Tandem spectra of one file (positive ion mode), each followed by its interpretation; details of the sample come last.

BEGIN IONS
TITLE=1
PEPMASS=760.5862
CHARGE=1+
60.0817 31
86.0971 183 C5H12N+
125.0000 93 C2H6O4P+
184.0735 999 C5H15NO4P+
185.0771 63
760.5844 103 C42H83NO8P+ (precursor)
END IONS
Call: Level 3: PC 34:1 | C42H82NO8P | [M+H]+. Retention time: 656 s.

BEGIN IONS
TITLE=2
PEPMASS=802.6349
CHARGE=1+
60.0816 68 C3H10N+
86.0971 329 C5H12N+
125.0001 57 C2H6O4P+
139.0155 254 C3H8O4P+
184.0734 572 C5H15NO4P+
185.0776 46
198.0892 999 C6H17NO4P+
219.1755 53 C15H23O+
802.6335 185 C45H89NO8P+ (precursor)
END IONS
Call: PC 37:1, C45H88NO8P, [M+H]+; phosphatidylcholine by its class-specific fragments. Retention time: 625 s.

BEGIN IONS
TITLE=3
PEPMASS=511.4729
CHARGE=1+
57.0708 813 C4H9+
71.0863 999 C5H11+
83.0500 99 C5H7O+
85.1018 634 C6H13+
101.0603 394 C5H9O2+
111.0444 420 C6H7O2+
129.0548 499 C6H9O3+
147.0653 285 C6H11O4+
311.2582 290 C19H35O3+
329.2691 96 C19H37O4+ loss of C13H26
END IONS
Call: The ion is C32H63O4+. Class: Fatty Acyls. Retention time: 651 s.

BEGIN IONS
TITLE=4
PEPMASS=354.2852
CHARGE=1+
59.0500 206 C3H7O+
87.0447 101 C4H7O2+
103.0758 999 C5H11O2+
104.0792 39
119.0706 32
163.1328 32
175.1329 68 C9H19O3+ loss of C8H21NO3
END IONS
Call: Ion C17H40NO6+, likely [M+NH4]+ of C17H36O6; structure open. Class: Organooxygen compounds. Retention time: 640 s.
Chance of each structure for C17H36O6 [M+NH4]+: CCCCOCCOCCOCOCCOCCOCCCC: 0.42; something else: 0.58

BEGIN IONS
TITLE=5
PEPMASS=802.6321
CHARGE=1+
60.0816 35
86.0971 159 C5H12N+
87.1004 30
125.0001 96 C2H6O4P+
184.0735 999 C5H15NO4P+
185.0770 214
186.0779 103
END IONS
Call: Fragments are those of a phosphatidylcholine. Mass fits PC 37:1, C45H88NO8P, as [M+H]+. Only the total of carbons and double bonds is known. Retention time: 644 s.

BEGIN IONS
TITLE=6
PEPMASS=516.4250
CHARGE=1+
57.0708 700 C4H9+
67.0550 96 C5H7+
71.0863 237 C5H11+
85.1019 163 C6H13+
109.1017 108 C8H13+
127.1120 427 C8H15O+
155.1434 115 C10H19O+
327.2528 483 C19H35O4+ loss of C10H23NO2
355.2843 999 C21H39O4+ loss of C8H19NO2
356.2876 122
END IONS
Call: Ion C29H58NO6+, likely [M+NH4]+ of C29H54O6; structure open. Class: Glycerolipids. Retention time: 652 s.

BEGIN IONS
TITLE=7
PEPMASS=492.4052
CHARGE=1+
57.0707 53 C4H9+
59.0612 70
60.0816 50
71.0863 92 C5H11+
85.1018 164 C6H13+
102.1283 999
103.1315 38
149.0235 106 C8H5O3+
END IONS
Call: The ion is C30H54NO4+. Class: Benzene and substituted derivatives. Retention time: 636 s.

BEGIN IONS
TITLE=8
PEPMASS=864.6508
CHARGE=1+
60.0816 35
86.0971 190 C5H12N+
125.0001 106 C2H6O4P+
184.0735 999 C5H15NO4P+
864.6481 125 C50H91NO8P+ (precursor)
END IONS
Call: [M+H]+ of PC 42:5, C50H90NO8P (rule-based lipid annotation). Sum composition; the individual chains are not resolved. Retention time: 625 s.

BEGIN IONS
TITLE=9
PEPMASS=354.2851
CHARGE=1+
59.0500 202 C3H7O+
87.0447 113 C4H7O2+
101.0966 32
103.0759 999 C5H11O2+
104.0792 36
119.0706 33
163.1331 31
175.1330 64 C9H19O3+ loss of C8H21NO3
END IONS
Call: Ion C17H40NO6+, likely [M+NH4]+ of C17H36O6; structure open. Class: Organooxygen compounds. Retention time: 631 s.
Chance of each structure for C17H36O6 [M+NH4]+: CCCCOCCOCCOCOCCOCCOCCCC: 0.42; something else: 0.58

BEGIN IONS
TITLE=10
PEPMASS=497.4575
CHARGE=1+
57.0707 856 C4H9+
71.0863 999 C5H11+
85.1018 680 C6H13+
99.1172 131 C7H15+
101.0602 476 C5H9O2+
111.0445 467 C6H7O2+
129.0549 503 C6H9O3+
147.0652 371 C6H11O4+
297.2417 197
311.2576 185 C19H35O3+ loss of C12H26O
END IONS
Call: The ion is C31H61O4+. Retention time: 649 s.

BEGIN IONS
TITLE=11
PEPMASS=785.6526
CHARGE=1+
60.0816 30
86.0971 171 C5H12N+
125.0001 103 C2H6O4P+
184.0735 999 C5H15NO4P+
185.0774 33
785.6552 37 C45H90N2O6P+ (precursor)
END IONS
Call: sphingomyelin; SM 40:2;O2; C45H89N2O6P; [M+H]+. Retention time: 619 s.

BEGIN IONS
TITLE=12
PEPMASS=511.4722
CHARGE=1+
57.0708 825 C4H9+
71.0863 999 C5H11+
83.0499 96 C5H7O+
85.1019 668 C6H13+
99.1176 81 C7H15+
101.0603 399 C5H9O2+
111.0445 416 C6H7O2+
129.0549 463 C6H9O3+
147.0653 338 C6H11O4+
311.2581 282 C19H35O3+
END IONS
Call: The ion is C32H63O4+. Retention time: 624 s.

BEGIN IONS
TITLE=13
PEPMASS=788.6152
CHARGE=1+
86.0971 118 C5H12N+
125.0002 65 C2H6O4P+
184.0735 999 C5H15NO4P+
788.6167 109 C44H87NO8P+ (precursor)
END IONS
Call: Lipid: PC 36:1 (C44H86NO8P, [M+H]+). Retention time: 619 s.

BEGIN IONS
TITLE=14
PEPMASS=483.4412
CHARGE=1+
55.0552 68 C4H7+
57.0708 879 C4H9+
71.0863 999 C5H11+
85.1020 783 C6H13+
91.9289 110
101.0605 552 C5H9O2+
111.0444 612 C6H7O2+
129.0549 490 C6H9O3+
147.0657 306 C6H11O4+
297.2423 243 C18H33O3+ loss of C12H26O
END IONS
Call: Ion C30H59O4+, likely [M+H]+ of C30H58O4; structure open. Class: Fatty Acyls. Retention time: 626 s.
Chance of each structure for C30H58O4 [M+H]+: bis(10-methylundecyl) hexanedioate, CC(C)CCCCCCCCCOC(=O)CCCCC(=O)OCCCCCCCCCC(C)C: 0.24; didodecyl hexanedioate, CCCCCCCCCCCCOC(=O)CCCCC(=O)OCCCCCCCCCCCC: 0.09; bis(2-ethyldecyl) hexanedioate, CCCCCCCCC(CC)COC(=O)CCCCC(=O)OCC(CC)CCCCCCCC: 0.05; bis(2-butyloctyl) hexanedioate, CCCCCCC(CCCC)COC(=O)CCCCC(=O)OCC(CCCC)CCCCCC: 0.04; something else: 0.58

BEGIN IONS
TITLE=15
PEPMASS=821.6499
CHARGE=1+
59.0613 38 C2H7N2+
79.0552 32 C6H7+
86.0971 484 C5H12N+
146.9818 436 C2H5NaO4P+
184.0746 109
638.5848 727
639.5900 150
762.5764 336 C43H82NNaO6P+ loss of C3H9N
763.5746 118 C42H81N2NaO6P+ loss of C4H10
821.6515 999 C46H91N2NaO6P+ (precursor)
END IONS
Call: Ion C46H91N2NaO6P+, likely [M+Na]+ of C46H91N2O6P; structure open. Class: Sphingolipids. Retention time: 648 s.

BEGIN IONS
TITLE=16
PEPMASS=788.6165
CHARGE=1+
60.0816 30
86.0971 169 C5H12N+
125.0001 88 C2H6O4P+
184.0735 999 C5H15NO4P+
185.0769 84
186.0781 37
788.6171 107 C44H87NO8P+ (precursor)
END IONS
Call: Lipid: PC 36:1 (C44H86NO8P, [M+H]+). Retention time: 627 s.

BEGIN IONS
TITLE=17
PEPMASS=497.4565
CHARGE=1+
57.0708 785 C4H9+
71.0863 999 C5H11+
85.1019 749 C6H13+
99.1172 127 C7H15+
101.0602 466 C5H9O2+
111.0445 408 C6H7O2+
129.0549 543 C6H9O3+
147.0655 318 C6H11O4+
297.2422 209 C18H33O3+
311.2571 113
END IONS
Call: The ion is C31H61O4+. Class: Fatty Acyls. Retention time: 621 s.

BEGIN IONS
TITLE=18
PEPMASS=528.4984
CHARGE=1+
57.0708 821 C4H9+
71.0863 999 C5H11+
85.1019 658 C6H13+
101.0604 371 C5H9O2+
111.0445 391 C6H7O2+
129.0551 485 C6H9O3+
147.0654 287 C6H11O4+
311.2584 500
329.2682 152 C19H37O4+ loss of C13H29N
511.4736 251 C32H63O4+ loss of NH3
END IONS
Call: Ion C32H66NO4+, likely [M+NH4]+ of C32H62O4; structure open. Retention time: 623 s.
Chance of each structure for C32H62O4 [M+NH4]+: bis(11-methyldodecyl) hexanedioate, CC(C)CCCCCCCCCCOC(=O)CCCCC(=O)OCCCCCCCCCCC(C)C: 0.23; ditridecyl hexanedioate, CCCCCCCCCCCCCOC(=O)CCCCC(=O)OCCCCCCCCCCCCC: 0.06; bis(3-butylnonyl) hexanedioate, CCCCCCC(CCCC)CCOC(=O)CCCCC(=O)OCCC(CCCC)CCCCCC: 0.05; something else: 0.66

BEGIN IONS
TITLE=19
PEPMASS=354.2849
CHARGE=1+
59.0500 232 C3H7O+
87.0447 110 C4H7O2+
103.0759 999 C5H11O2+
104.0792 37
119.0706 32
163.1331 33
175.1330 68 C9H19O3+ loss of C8H21NO3
END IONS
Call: Ion C17H40NO6+, likely [M+NH4]+ of C17H36O6; structure open. Class: Organooxygen compounds. Retention time: 620 s.
Chance of each structure for C17H36O6 [M+NH4]+: CCCCOCCOCCOCOCCOCCOCCCC: 0.42; something else: 0.58

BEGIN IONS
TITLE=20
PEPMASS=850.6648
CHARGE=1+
86.0970 182 C5H12N+
125.0000 96 C2H6O4P+
184.0734 999 C5H15NO4P+
185.0769 86
791.6366 45 C48H88O6P+ loss of C2H5NO
792.5399 35
850.6693 88 C50H93NO7P+ (precursor)
END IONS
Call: Level 3: PC O-42:5 | C50H92NO7P | [M+H]+. Retention time: 653 s.

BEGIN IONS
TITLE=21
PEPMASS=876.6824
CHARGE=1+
86.0971 176 C5H12N+
125.0001 101 C2H6O4P+
184.0735 999 C5H15NO4P+
185.0770 32
876.6843 107 C52H95NO7P+ (precursor)
END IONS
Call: ether phosphatidylcholine; PC O-44:6; C52H94NO7P; [M+H]+. Retention time: 654 s.

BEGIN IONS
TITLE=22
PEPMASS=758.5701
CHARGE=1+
60.0816 33
73.0475 31
86.0971 157 C5H12N+
91.0580 31
125.0001 94 C2H6O4P+
184.0735 999 C5H15NO4P+
185.0772 32
299.0617 54
758.5679 102 C42H81NO8P+ (precursor)
END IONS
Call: Level 3: PC 34:2 | C42H80NO8P | [M+H]+. Only the total of carbons and double bonds is known. Retention time: 645 s.

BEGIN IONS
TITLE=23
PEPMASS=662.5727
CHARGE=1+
67.0550 134 C5H7+
69.0707 126 C5H9+
81.0706 173 C6H9+
83.0862 124 C6H11+
95.0861 164 C7H11+
121.1016 156 C9H13+
289.2527 123 C20H33O+
339.2895 999 C21H39O3+
363.2898 146 C23H39O3+
495.2668 214
END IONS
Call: diacylglycerol; DG 18:1_20:3; C41H72O5; [M+NH4]+. Retention time: 650 s.

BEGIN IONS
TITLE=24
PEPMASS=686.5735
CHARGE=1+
67.0551 999 C5H7+
69.0706 713 C5H9+
73.0475 594
81.0706 846 C6H9+
91.0582 441
93.0706 465 C7H9+
95.0861 831 C7H11+
339.2896 945 C21H39O3+
365.3051 770 C23H41O3+
387.2898 623 C25H39O3+
END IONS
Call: Best ion formula, uncertain: C43H76NO5+. Retention time: 629 s.

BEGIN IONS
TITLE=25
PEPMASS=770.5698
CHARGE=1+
57.0708 215 C4H9+
71.0863 167 C5H11+
81.0707 222 C6H9+
93.0707 203 C7H9+
95.0864 217 C7H11+
107.0861 145 C8H11+
184.0736 713 C5H15NO4P+
341.3059 332 C21H41O3+
629.5497 999 C41H73O4+ loss of C2H8NO4P
630.5516 330
END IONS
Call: The ion is C43H81NO8P+. Class: Glycerophospholipids. Retention time: 628 s.

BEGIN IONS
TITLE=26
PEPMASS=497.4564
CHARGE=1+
57.0707 883 C4H9+
71.0863 999 C5H11+
83.0498 123 C5H7O+
85.1018 667 C6H13+
101.0602 466 C5H9O2+
111.0445 460 C6H7O2+
129.0549 589 C6H9O3+
147.0653 359 C6H11O4+
297.2427 146 C18H33O3+
311.2572 149
END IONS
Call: The ion is C31H61O4+. Retention time: 658 s.

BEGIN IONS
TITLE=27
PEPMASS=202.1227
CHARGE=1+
102.0918 15
173.0835 16
174.0914 406 C11H12NO+ loss of C2H4
175.0948 30
202.1227 999 C13H16NO+ (precursor)
END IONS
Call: Ion C13H16NO+, likely [M+H]+ of C13H15NO; structure open. Class: Quinolines and derivatives. Retention time: 636 s.
Chance of each structure for C13H15NO [M+H]+: 6-ethoxy-2,4-dimethylquinoline, CCOc1ccc2nc(C)cc(C)c2c1: 0.42; 6-ethoxy-2,3-dimethylquinoline, CCOc1ccc2nc(C)c(C)cc2c1: 0.03; something else: 0.55

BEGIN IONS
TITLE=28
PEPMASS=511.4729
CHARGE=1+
57.0708 700 C4H9+
71.0863 999 C5H11+
83.0498 75 C5H7O+
85.1018 591 C6H13+
101.0602 341 C5H9O2+
111.0445 317 C6H7O2+
129.0550 391 C6H9O3+
147.0653 255 C6H11O4+
311.2585 281 C19H35O3+
329.2702 74 C19H37O4+ loss of C13H26
END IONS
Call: The ion is C32H63O4+. Class: Fatty Acyls. Retention time: 638 s.

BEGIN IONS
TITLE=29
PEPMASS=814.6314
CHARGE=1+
86.0971 150 C5H12N+
125.0000 83 C2H6O4P+
184.0734 999 C5H15NO4P+
814.6326 115 C46H89NO8P+ (precursor)
END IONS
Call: [M+H]+ of PC 38:2, C46H88NO8P (rule-based lipid annotation). Retention time: 633 s.

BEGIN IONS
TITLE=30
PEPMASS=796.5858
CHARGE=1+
57.0707 150 C4H9+
71.0863 146 C5H11+
81.0706 178 C6H9+
88.1128 153 C5H14N+
91.0549 171 C7H7+
95.0861 189 C7H11+
184.0735 293 C5H15NO4P+
369.3362 289 C23H45O3+
655.5664 999 C43H75O4+ loss of C2H8NO4P
656.5707 234
END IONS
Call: The ion is C45H83NO8P+. Class: Glycerophospholipids. Retention time: 637 s.

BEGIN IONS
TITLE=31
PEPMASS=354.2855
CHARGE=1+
59.0500 200 C3H7O+
87.0447 111 C4H7O2+
101.0966 34
103.0759 999 C5H11O2+
104.0792 40
119.0706 35
175.1330 66 C9H19O3+ loss of C8H21NO3
END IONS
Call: Ion C17H40NO6+, likely [M+NH4]+ of C17H36O6; structure open. Class: Organooxygen compounds. Retention time: 650 s.
Chance of each structure for C17H36O6 [M+NH4]+: CCCCOCCOCCOCOCCOCCOCCCC: 0.42; something else: 0.58

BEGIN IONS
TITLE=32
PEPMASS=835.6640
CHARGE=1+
71.0737 62
86.0971 591 C5H12N+
146.9818 533 C2H5NaO4P+
392.3901 39
612.6078 54
652.5994 800
653.6021 278
776.5916 387 C44H84NNaO6P+ loss of C3H9N
777.5958 97
835.6662 999 C47H93N2NaO6P+ (precursor)
END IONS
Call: The ion is C47H93N2NaO6P+. Class: Sphingolipids. Retention time: 658 s.

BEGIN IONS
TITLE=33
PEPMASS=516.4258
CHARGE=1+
57.0708 660 C4H9+
71.0862 284 C5H11+
81.0707 161 C6H9+
85.1018 173 C6H13+
109.1017 116 C8H13+
127.1120 398 C8H15O+
155.1435 166 C10H19O+
327.2536 596 C19H35O4+ loss of C10H23NO2
355.2843 999 C21H39O4+ loss of C8H19NO2
356.2891 132
END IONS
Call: Ion C29H58NO6+, likely [M+NH4]+ of C29H54O6; structure open. Class: Glycerolipids. Retention time: 626 s.

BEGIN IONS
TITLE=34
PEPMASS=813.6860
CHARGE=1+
59.0612 64 C2H7N2+
60.0816 33
86.0971 164 C5H12N+
125.0001 103 C2H6O4P+
184.0735 999 C5H15NO4P+
185.0768 30
813.6849 44 C47H94N2O6P+ (precursor)
END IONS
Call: Level 3: SM 42:2;O2 | C47H93N2O6P | [M+H]+. Only the total of carbons and double bonds is known. Retention time: 650 s.

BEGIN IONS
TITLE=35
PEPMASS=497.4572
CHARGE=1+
57.0708 837 C4H9+
71.0863 999 C5H11+
85.1018 592 C6H13+
99.1175 91 C7H15+
101.0603 504 C5H9O2+
111.0444 428 C6H7O2+
129.0549 531 C6H9O3+
147.0655 381 C6H11O4+
297.2428 194 C18H33O3+
311.2584 114 C19H35O3+ loss of C12H26O
END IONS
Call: The ion is C31H61O4+. Retention time: 637 s.

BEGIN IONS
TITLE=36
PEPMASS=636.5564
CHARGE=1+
67.0550 306 C5H7+
69.0706 293 C5H9+
81.0705 395 C6H9+
83.0862 243 C6H11+
95.0861 410 C7H11+
109.1016 211 C8H13+
337.2738 885 C21H37O3+
339.2893 999 C21H39O3+
601.5193 546 C39H69O4+ loss of H2O + NH3
602.5233 170
END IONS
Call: Lipid: DG 18:1_18:2 (C39H70O5, [M+NH4]+). Chain lengths come from the fragments; sn-positions and double-bond positions are open. Retention time: 632 s.

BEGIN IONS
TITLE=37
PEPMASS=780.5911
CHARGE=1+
67.0550 267 C5H7+
79.0549 222 C6H7+
81.0705 278 C6H9+
91.0548 251 C7H7+
93.0704 221 C7H9+
95.0860 221 C7H11+
119.0858 164 C9H11+
322.3470 165 C22H44N+
361.2737 999 C23H37O3+
420.3236 537 C22H47NO4P+
END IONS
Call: The ion is C45H83NO7P+. Retention time: 651 s.

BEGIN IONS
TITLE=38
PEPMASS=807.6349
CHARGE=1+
59.0614 64 C2H7N2+
86.0970 591 C5H12N+
125.0002 105
146.9818 355
184.0734 999
624.5695 533
625.5744 98
748.5624 265 C42H80NNaO6P+ loss of C3H9N
749.5654 79
807.6371 719 C45H89N2NaO6P+ (precursor)
END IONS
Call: The ion is C45H89N2NaO6P+. Class: Sphingolipids. Retention time: 633 s.

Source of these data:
Sample origin: Homo sapiens
Study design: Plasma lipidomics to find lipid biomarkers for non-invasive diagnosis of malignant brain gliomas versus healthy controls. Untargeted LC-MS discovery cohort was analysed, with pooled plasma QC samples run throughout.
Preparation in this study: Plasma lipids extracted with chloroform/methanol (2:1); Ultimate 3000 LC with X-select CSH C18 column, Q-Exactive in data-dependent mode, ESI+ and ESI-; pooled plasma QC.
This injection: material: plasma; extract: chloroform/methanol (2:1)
Project: Metabolic detection of malignant brain gliomas through lipidomic analysis
Repository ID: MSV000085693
